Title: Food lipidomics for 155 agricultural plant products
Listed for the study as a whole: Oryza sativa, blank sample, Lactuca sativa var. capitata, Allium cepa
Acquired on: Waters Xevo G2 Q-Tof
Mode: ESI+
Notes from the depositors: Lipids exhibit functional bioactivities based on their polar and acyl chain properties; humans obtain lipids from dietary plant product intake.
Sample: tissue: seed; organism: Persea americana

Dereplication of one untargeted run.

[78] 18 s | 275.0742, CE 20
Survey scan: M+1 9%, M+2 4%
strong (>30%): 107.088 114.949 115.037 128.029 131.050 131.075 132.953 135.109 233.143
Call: No confident match or formula.

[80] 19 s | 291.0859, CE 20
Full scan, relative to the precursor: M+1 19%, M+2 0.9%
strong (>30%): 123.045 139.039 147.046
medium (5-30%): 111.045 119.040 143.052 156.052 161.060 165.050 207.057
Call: Neutral formula C15H14O6 ([M+H]+); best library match epicatechin, SMILES Oc1cc(O)c2c(c1)OC(c1ccc(O)c(O)c1)C(O)C2. The isomer 3`,4,4`,5,7-Pentahydroxyflavan (Oc1cc(O)c2c(c1)OC(c1ccc(O)c(O)c1)CC2O) fits about as well.
Fragment ions: 161.060: C10H9O2+ (C5H6O4 lost); 139.039: C7H7O3+ (C8H8O3 lost); 111.045: C6H7O2+ (C9H8O4 lost)

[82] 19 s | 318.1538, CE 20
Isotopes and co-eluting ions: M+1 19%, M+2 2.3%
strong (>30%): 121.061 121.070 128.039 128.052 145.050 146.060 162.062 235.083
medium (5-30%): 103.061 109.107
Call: No annotation.

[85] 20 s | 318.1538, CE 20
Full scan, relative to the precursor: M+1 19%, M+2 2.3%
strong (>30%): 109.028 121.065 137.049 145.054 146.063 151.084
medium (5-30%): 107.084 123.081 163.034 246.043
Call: No confident match or formula.

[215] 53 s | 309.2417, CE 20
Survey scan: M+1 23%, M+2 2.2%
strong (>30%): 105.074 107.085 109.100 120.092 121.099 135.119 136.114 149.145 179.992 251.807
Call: No confident match or formula.
